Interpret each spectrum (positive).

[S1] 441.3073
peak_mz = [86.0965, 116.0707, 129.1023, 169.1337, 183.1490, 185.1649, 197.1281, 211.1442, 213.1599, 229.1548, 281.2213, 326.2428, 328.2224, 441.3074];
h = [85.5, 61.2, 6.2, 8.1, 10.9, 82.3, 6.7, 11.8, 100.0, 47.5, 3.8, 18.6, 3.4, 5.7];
assignment = ["C5H12N+", "C5H10NO2+", "C6H13N2O+", "C9H17N2O+", "C10H19N2O+", "C10H21N2O+", "C10H17N2O2+", "C11H19N2O2+", "C11H21N2O2+", "C11H21N2O3+", "", "", "", "precursor"]
-> Likely formula C22H40N4O5 ([M+H]+, ion C22H41N4O5+). Confidence 0.98. Elutes at 5.0 min.

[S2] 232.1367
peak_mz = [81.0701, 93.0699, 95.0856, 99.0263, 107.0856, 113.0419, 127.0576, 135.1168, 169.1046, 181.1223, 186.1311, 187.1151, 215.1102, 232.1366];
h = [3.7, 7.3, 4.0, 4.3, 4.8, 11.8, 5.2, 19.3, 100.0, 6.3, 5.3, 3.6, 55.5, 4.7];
assignment = ["", "C7H9+", "C7H11+", "C5H7S+", "C8H11+", "C6H9S+", "C7H11S+", "C10H15+ loss of CH7NO2S", "C10H17S+ loss of CH5NO2", "C11H17O2+ loss of H5NS", "C10H20NS+ loss of CH2O2", "", "C11H19O2S+ loss of NH3", "precursor"]
-> Ion formula C11H22NO2S+; adduct and structure open. Class: Carboxylic acids and derivatives. Confidence 0.99. Elutes at 5.1 min.

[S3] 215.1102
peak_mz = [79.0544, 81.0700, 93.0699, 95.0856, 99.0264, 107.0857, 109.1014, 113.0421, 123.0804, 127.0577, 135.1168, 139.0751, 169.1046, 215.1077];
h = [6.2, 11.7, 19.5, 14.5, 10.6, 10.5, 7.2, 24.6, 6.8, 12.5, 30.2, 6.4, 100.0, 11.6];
assignment = ["C6H7+", "C6H9+", "C7H9+", "C7H11+", "C5H7S+", "C8H11+", "C8H13+", "C6H9S+", "C8H11O+ loss of C3H8OS", "C7H11S+ loss of C4H8O2", "C10H15+ loss of CH4O2S", "C8H11O2+ loss of C3H8S", "C10H17S+ loss of CH2O2", "precursor"]
-> Ion formula C11H19O2S+; adduct and structure open. Confidence 0.99. Elutes at 5.1 min.

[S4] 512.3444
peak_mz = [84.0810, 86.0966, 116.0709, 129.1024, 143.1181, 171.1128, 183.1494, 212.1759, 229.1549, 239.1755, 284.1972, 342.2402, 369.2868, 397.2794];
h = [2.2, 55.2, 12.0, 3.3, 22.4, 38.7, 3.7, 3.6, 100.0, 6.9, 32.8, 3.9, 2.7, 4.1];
assignment = ["", "C5H12N+", "C5H10NO2+", "", "C7H15N2O+", "C8H15N2O2+", "", "", "C11H21N2O3+", "C13H23N2O2+", "C14H26N3O3+", "", "", ""]
-> Likely formula C25H45N5O6 ([M+H]+, ion C25H46N5O6+). Confidence 0.97. Elutes at 5.2 min.

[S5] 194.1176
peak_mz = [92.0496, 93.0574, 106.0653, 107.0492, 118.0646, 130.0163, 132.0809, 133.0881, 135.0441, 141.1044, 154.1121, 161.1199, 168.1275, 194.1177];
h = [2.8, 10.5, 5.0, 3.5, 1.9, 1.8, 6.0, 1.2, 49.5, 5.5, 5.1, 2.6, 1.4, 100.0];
assignment = ["C6H6N+", "C6H7N+•", "C7H8N+ loss of C4H8O2", "C7H7O+ loss of C4H9NO", "", "", "C9H10N+ loss of C2H6O2", "", "C8H7O2+ loss of C3H9N", "", "", "", "", "precursor"]
-> Ion formula C11H16NO2+; adduct and structure open. Confidence 0.99. Elutes at 5.2 min.
Candidates for C11H16NO2 [M]+, with the chance of each: (4-carboxyphenyl)methyl-trimethylazanium, C[N+](C)(C)Cc1ccc(C(=O)O)cc1, p=19% | something else, p=81%

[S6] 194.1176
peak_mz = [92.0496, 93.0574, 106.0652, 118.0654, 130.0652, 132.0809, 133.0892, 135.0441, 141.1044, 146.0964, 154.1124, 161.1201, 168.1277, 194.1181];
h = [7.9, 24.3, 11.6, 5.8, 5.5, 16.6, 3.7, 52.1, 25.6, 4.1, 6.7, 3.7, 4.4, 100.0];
assignment = ["C6H6N+", "C6H7N+•", "C7H8N+ loss of C4H8O2", "C8H8N+ loss of C3H8O2", "C9H8N+ loss of C2H8O2", "C9H10N+ loss of C2H6O2", "", "C8H7O2+ loss of C3H9N", "", "C10H12N+ loss of CH4O2", "", "", "", "precursor"]
-> Ion formula C11H16NO2+; adduct and structure open. Confidence 0.97. Elutes at 5.3 min.

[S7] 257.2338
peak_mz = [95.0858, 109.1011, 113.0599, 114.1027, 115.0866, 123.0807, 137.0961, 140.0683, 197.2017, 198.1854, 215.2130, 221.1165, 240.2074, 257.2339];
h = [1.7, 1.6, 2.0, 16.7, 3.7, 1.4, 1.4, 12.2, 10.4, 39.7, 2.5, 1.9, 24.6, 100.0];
assignment = ["", "", "", "C5H12N3+", "C5H11N2O+", "", "", "", "C12H25N2+ loss of CH4N2O", "C12H24NO+ loss of CH5N3", "C12H27N2O+ loss of CH2N2", "", "C13H26N3O+ loss of NH3", "precursor"]
-> Level 3: related to the [M+H]+ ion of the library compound, CCCCCCCCCC(=O)NCCCCN=C(N)N, with -C2H4 (-28.0313 Da). Likely C13H28N4O, observed as [M+H]+. Most simply C2H4 fewer (chain two carbons shorter), position undetermined. The link is tentative. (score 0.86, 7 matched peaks). Elutes at 5.3 min.

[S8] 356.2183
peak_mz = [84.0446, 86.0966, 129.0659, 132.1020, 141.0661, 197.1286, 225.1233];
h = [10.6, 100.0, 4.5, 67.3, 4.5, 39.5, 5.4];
assignment = ["C4H6NO+", "C5H12N+", "C5H9N2O2+", "C6H14NO2+", "C6H9N2O2+", "C10H17N2O2+", "C11H17N2O3+"]
-> Ion formula C17H30N3O5+; adduct and structure open. Confidence 1.00. Elutes at 5.4 min.

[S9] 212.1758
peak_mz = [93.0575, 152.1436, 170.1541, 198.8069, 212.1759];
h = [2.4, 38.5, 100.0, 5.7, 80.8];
assignment = ["", "C10H18N+ loss of CH4N2O", "C10H20NO+ loss of CH2N2", "", "precursor"]
-> Likely formula C11H21N3O ([M+H]+, ion C11H22N3O+). Confidence 0.82. Elutes at 5.6 min.

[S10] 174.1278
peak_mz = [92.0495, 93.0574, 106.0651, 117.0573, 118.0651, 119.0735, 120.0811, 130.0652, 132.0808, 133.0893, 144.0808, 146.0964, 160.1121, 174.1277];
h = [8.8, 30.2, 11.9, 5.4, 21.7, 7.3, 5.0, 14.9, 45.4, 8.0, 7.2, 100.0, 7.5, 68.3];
assignment = ["C6H6N+ loss of C6H10", "C6H7N+•", "C7H8N+ loss of C5H8", "", "C8H8N+ loss of C4H8", "", "C8H10N+ loss of C4H6", "C9H8N+ loss of C3H8", "C9H10N+ loss of C3H6", "", "C10H10N+ loss of C2H6", "C10H12N+ loss of C2H4", "C11H14N+ loss of CH2", "precursor"]
-> Ion formula C12H16N+; adduct and structure open. Confidence 0.99. Elutes at 6.6 min.

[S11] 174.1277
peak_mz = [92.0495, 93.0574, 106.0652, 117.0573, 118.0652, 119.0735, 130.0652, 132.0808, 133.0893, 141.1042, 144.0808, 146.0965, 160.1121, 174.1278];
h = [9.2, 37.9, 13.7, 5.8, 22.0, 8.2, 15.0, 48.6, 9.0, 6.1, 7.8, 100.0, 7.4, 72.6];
assignment = ["C6H6N+ loss of C6H10", "C6H7N+•", "C7H8N+ loss of C5H8", "", "C8H8N+ loss of C4H8", "", "C9H8N+ loss of C3H8", "C9H10N+ loss of C3H6", "", "", "C10H10N+ loss of C2H6", "C10H12N+ loss of C2H4", "C11H14N+ loss of CH2", "precursor"]
-> Ion formula C12H16N+; adduct and structure open. Confidence 0.99. Elutes at 6.7 min.

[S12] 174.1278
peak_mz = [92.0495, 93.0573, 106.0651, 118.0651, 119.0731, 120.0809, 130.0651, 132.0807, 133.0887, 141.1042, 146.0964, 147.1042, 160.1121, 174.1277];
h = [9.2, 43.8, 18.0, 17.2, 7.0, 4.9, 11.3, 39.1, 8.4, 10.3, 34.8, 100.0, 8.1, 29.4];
assignment = ["C6H6N+ loss of C6H10", "C6H7N+•", "C7H8N+ loss of C5H8", "C8H8N+ loss of C4H8", "", "C8H10N+ loss of C4H6", "C9H8N+ loss of C3H8", "C9H10N+ loss of C3H6", "", "", "C10H12N+ loss of C2H4", "C10H13N+•", "C11H14N+ loss of CH2", "precursor"]
-> Ion formula C12H16N+; adduct and structure open. Confidence 0.99. Elutes at 6.8 min.

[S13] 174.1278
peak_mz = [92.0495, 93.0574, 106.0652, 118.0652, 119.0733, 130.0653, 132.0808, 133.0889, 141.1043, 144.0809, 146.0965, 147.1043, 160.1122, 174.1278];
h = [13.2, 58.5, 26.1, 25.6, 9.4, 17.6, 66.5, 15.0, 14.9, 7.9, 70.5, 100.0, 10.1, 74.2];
assignment = ["C6H6N+ loss of C6H10", "C6H7N+•", "C7H8N+ loss of C5H8", "C8H8N+ loss of C4H8", "", "C9H8N+ loss of C3H8", "C9H10N+ loss of C3H6", "", "", "C10H10N+ loss of C2H6", "C10H12N+ loss of C2H4", "C10H13N+•", "C11H14N+ loss of CH2", "precursor"]
-> Ion formula C12H16N+; adduct and structure open. Confidence 0.99. Elutes at 7.0 min.

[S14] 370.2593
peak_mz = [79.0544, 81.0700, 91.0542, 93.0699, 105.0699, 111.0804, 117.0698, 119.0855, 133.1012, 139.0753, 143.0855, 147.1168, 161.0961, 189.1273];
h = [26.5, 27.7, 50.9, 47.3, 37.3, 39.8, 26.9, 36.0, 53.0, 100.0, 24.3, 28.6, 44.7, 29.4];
assignment = ["C6H7+", "C6H9+", "C7H7+", "C7H9+", "C8H9+", "C7H11O+", "C9H9+", "C9H11+", "C10H13+", "C8H11O2+", "C11H11+", "C11H15+", "C11H13O+", "C13H17O+"]
-> Ion formula C20H36NO5+; adduct and structure open. Confidence 1.00. Elutes at 7.8 min.

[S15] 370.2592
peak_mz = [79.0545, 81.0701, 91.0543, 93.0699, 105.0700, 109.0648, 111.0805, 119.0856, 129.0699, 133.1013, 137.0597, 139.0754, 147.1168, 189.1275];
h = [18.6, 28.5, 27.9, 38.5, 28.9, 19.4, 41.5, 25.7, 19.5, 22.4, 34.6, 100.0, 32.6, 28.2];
assignment = ["C6H7+", "C6H9+", "C7H7+", "C7H9+", "C8H9+", "C7H9O+", "C7H11O+", "C9H11+", "C10H9+", "C10H13+", "C8H9O2+", "C8H11O2+", "C11H15+", "C13H17O+"]
-> Ion formula C20H36NO5+; adduct and structure open. Confidence 1.00. Elutes at 7.9 min.

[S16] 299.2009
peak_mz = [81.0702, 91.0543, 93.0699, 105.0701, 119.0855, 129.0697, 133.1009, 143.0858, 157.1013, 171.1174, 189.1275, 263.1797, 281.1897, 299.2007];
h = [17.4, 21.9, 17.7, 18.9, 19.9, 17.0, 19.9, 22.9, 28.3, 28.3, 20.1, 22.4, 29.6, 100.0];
assignment = ["C6H9+", "C7H7+", "C7H9+", "C8H9+", "C9H11+", "C10H9+", "C10H13+", "C11H11+", "C12H13+", "C13H15+", "C13H17O+", "C20H23+ loss of 2 H2O", "C20H25O+ loss of H2O", "precursor"]
-> Ion formula C20H27O2+; adduct and structure open. Confidence 1.00. Elutes at 7.9 min.

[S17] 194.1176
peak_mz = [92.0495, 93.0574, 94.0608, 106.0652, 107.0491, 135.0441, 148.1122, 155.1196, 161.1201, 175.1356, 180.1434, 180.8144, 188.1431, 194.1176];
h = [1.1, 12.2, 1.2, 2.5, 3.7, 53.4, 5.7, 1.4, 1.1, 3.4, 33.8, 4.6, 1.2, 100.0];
assignment = ["", "C6H7N+•", "", "C7H8N+ loss of C4H8O2", "C7H7O+ loss of C4H9NO", "C8H7O2+ loss of C3H9N", "C10H14N+ loss of CH2O2", "", "", "", "", "", "", "precursor"]
-> Likely formula C11H15NO2 ([M+H]+, ion C11H16NO2+). Confidence 0.94. Elutes at 8.0 min.

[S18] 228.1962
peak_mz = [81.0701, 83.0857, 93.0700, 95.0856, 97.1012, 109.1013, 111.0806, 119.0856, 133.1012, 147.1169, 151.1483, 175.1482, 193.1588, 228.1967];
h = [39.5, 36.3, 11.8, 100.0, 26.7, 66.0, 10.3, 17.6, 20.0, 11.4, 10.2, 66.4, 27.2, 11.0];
assignment = ["C6H9+", "C6H11+", "C7H9+", "C7H11+", "C7H13+", "C8H13+", "C7H11O+", "C9H11+", "C10H13+ loss of C3H13NO2", "C11H15+ loss of C2H11NO2", "C11H19+ loss of C2H7NO2", "C13H19+ loss of 2 H2O + NH3", "C13H21O+ loss of H2O + NH3", "precursor"]
-> Ion formula C13H26NO2+; adduct and structure open. Class: Fatty Acyls. Confidence 1.00. Elutes at 8.1 min.

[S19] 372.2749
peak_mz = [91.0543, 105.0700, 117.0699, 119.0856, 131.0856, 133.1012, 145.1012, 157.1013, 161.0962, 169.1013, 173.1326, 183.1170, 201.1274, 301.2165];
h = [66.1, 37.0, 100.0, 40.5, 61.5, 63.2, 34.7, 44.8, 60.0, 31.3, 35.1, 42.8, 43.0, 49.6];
assignment = ["C7H7+", "C8H9+", "C9H9+", "C9H11+", "C10H11+", "C10H13+", "C11H13+", "C12H13+", "C11H13O+", "C13H13+", "C13H17+", "C14H15+", "C14H17O+", "C20H29O2+ loss of H9NO3"]
-> Ion formula C20H38NO5+; adduct and structure open. Class: Fatty Acyls. Confidence 1.00. Elutes at 8.1 min.

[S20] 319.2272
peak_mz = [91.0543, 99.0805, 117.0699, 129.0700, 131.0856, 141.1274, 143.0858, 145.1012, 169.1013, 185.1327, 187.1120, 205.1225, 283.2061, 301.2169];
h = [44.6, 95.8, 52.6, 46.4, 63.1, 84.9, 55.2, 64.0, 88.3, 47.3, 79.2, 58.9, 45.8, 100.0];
assignment = ["C7H7+", "C6H11O+", "C9H9+", "C10H9+", "C10H11+", "C9H17O+", "C11H11+", "C11H13+", "C13H13+", "C14H17+", "C13H15O+", "C13H17O2+", "C20H27O+ loss of 2 H2O", "C20H29O2+ loss of H2O"]
-> Ion formula C20H31O3+; adduct and structure open. Confidence 1.00. Elutes at 8.2 min.

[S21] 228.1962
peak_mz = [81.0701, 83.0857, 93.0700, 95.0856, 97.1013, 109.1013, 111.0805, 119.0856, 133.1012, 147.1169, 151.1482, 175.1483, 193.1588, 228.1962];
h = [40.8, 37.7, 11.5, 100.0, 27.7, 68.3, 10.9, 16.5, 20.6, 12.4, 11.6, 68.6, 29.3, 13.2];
assignment = ["C6H9+", "C6H11+", "C7H9+", "C7H11+", "C7H13+", "C8H13+", "C7H11O+", "C9H11+", "C10H13+ loss of C3H13NO2", "C11H15+ loss of C2H11NO2", "C11H19+ loss of C2H7NO2", "C13H19+ loss of 2 H2O + NH3", "C13H21O+ loss of H2O + NH3", "precursor"]
-> Ion formula C13H26NO2+; adduct and structure open. Class: Fatty Acyls. Confidence 1.00. Elutes at 8.2 min.

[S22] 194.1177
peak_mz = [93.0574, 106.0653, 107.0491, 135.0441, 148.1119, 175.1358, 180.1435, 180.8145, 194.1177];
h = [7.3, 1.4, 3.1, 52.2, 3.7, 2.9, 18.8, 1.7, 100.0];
assignment = ["C6H7N+•", "", "C7H7O+ loss of C4H9NO", "C8H7O2+ loss of C3H9N", "C10H14N+ loss of CH2O2", "", "", "", "precursor"]
-> Likely formula C11H15NO2 ([M+H]+, ion C11H16NO2+). Confidence 0.94. Elutes at 8.2 min.
Candidates for C11H15NO2 [M+H]+, with the chance of each: 2-phenyl-2-(propylamino)acetic acid, CCCNC(C(=O)O)c1ccccc1, p=12% | something else, p=88%

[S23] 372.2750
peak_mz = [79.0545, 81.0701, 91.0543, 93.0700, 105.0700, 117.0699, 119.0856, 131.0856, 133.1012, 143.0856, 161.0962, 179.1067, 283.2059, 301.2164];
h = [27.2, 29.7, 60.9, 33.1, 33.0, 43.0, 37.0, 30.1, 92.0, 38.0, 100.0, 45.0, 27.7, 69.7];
assignment = ["C6H7+", "C6H9+", "C7H7+", "C7H9+", "C8H9+", "C9H9+", "C9H11+", "C10H11+", "C10H13+", "C11H11+", "C11H13O+", "C11H15O2+", "C20H27O+ loss of H11NO4", "C20H29O2+ loss of H9NO3"]
-> Likely formula C20H34O5 ([M+NH4]+, ion C20H38NO5+). Confidence 0.92. Elutes at 8.4 min.
Candidates for C20H34O5 [M+NH4]+, with the chance of each: 13,14-dihydro-15-keto-PGF2alpha (LMFA03010027), CCCCCC(=O)CCC1C(O)CC(O)C1CC=CCCCC(=O)O, p=35% | something else, p=65%

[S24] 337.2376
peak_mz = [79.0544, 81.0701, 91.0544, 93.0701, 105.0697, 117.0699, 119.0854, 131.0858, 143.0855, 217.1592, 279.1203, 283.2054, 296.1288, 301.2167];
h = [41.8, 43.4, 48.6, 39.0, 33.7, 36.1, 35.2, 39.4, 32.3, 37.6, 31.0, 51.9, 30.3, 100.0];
assignment = ["C6H7+", "C6H9+", "C7H7+", "C7H9+", "C8H9+", "C9H9+", "C9H11+", "C10H11+", "C11H11+", "C15H21O+", "", "C20H27O+ loss of 3 H2O", "", "C20H29O2+ loss of 2 H2O"]
-> Ion formula C20H33O4+; adduct and structure open. Confidence 1.00. Elutes at 8.4 min.

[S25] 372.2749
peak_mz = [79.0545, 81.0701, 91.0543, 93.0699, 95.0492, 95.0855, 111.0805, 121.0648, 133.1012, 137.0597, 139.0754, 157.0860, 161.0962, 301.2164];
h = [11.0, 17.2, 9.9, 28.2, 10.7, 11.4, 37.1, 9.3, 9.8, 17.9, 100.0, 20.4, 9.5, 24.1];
assignment = ["C6H7+", "C6H9+", "C7H7+", "C7H9+", "C6H7O+", "C7H11+", "C7H11O+", "C8H9O+", "C10H13+", "C8H9O2+", "C8H11O2+", "C8H13O3+", "C11H13O+", "C20H29O2+ loss of H9NO3"]
-> Likely formula C20H34O5 ([M+NH4]+, ion C20H38NO5+). Class: Fatty Acyls. Confidence 0.98. Elutes at 8.5 min.

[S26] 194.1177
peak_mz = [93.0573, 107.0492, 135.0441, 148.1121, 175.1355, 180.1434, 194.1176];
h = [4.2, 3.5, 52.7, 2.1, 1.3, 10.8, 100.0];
assignment = ["", "C7H7O+ loss of C4H9NO", "C8H7O2+ loss of C3H9N", "", "", "", "precursor"]
-> Ion formula C11H16NO2+; adduct and structure open. Confidence 1.00. Elutes at 8.7 min.

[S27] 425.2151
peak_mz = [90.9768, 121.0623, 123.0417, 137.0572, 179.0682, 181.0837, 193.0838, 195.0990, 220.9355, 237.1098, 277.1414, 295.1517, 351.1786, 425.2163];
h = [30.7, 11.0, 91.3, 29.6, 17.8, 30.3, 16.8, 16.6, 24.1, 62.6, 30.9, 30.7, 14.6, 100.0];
assignment = ["", "C6H10NaO+", "C5H8NaO2+", "C6H10NaO2+", "C8H12NaO3+", "C8H14NaO3+", "C9H14NaO3+", "C9H16NaO3+", "", "C11H18NaO4+", "C14H22NaO4+", "C14H24NaO5+", "C17H28NaO6+ loss of C3H6O2", "precursor"]
-> Likely formula C20H34O8 ([M+Na]+, ion C20H34NaO8+). Confidence 0.93. Elutes at 8.8 min.

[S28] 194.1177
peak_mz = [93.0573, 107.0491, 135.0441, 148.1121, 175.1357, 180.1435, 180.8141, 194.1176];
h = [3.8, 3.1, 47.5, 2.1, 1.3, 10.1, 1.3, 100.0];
assignment = ["", "C7H7O+ loss of C4H9NO", "C8H7O2+ loss of C3H9N", "C10H14N+ loss of CH2O2", "", "", "", "precursor"]
-> Ion formula C11H16NO2+; adduct and structure open. Confidence 1.00. Elutes at 8.9 min.

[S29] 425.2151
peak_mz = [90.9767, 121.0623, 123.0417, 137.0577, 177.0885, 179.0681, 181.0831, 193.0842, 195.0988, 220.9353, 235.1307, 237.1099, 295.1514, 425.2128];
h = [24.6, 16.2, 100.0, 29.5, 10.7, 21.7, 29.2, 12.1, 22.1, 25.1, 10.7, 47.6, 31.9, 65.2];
assignment = ["", "C6H10NaO+", "C5H8NaO2+", "C6H10NaO2+", "C9H14NaO2+", "C8H12NaO3+", "C8H14NaO3+", "C9H14NaO3+", "C9H16NaO3+", "", "C12H20NaO3+", "C11H18NaO4+", "C14H24NaO5+", "precursor"]
-> Likely formula C20H34O8 ([M+Na]+, ion C20H34NaO8+). Confidence 0.93. Elutes at 8.9 min.

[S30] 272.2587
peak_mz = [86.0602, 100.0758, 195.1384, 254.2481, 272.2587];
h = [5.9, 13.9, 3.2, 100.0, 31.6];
assignment = ["C4H8NO+", "C5H10NO+", "", "C16H32NO+ loss of H2O", "precursor"]
-> Likely formula C16H33NO2 ([M+H]+, ion C16H34NO2+). Confidence 0.80. Elutes at 9.0 min.
Candidates for C16H33NO2 [M+H]+, with the chance of each: CCCCCCCCCCCCN1CCOC(O)C1 (in silico), p=11% | something else, p=89%

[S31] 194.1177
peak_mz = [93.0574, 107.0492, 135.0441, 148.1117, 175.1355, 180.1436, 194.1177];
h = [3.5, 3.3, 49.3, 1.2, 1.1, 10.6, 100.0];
assignment = ["", "C7H7O+ loss of C4H9NO", "C8H7O2+ loss of C3H9N", "", "", "", "precursor"]
-> Ion formula C11H16NO2+; adduct and structure open. Confidence 1.00. Elutes at 9.0 min.

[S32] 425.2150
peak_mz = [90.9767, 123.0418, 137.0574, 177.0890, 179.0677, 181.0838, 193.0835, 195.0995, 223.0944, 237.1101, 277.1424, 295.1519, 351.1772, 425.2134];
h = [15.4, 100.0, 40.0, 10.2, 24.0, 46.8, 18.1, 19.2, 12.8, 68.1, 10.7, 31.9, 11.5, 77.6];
assignment = ["", "C5H8NaO2+", "C6H10NaO2+", "C9H14NaO2+", "C8H12NaO3+", "C8H14NaO3+", "C9H14NaO3+", "C9H16NaO3+", "C10H16NaO4+", "C11H18NaO4+", "", "C14H24NaO5+", "C17H28NaO6+ loss of C3H6O2", "precursor"]
-> Likely formula C20H34O8 ([M+Na]+, ion C20H34NaO8+). Confidence 0.90. Elutes at 9.1 min.

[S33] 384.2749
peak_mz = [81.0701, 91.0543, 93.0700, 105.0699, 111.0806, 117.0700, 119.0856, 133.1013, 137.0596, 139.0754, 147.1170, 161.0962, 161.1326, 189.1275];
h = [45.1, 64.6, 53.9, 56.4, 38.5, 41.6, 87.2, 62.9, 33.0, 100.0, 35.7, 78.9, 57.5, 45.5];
assignment = ["C6H9+", "C7H7+", "C7H9+", "C8H9+", "C7H11O+", "C9H9+", "C9H11+", "C10H13+", "C8H9O2+", "C8H11O2+", "C11H15+", "C11H13O+", "C12H17+", "C13H17O+"]
-> Ion formula C21H38NO5+; adduct and structure open. Confidence 0.99. Elutes at 9.1 min.

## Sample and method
Study organism: Coral
Instrument: Q Exactive
Study: Coral Organelles
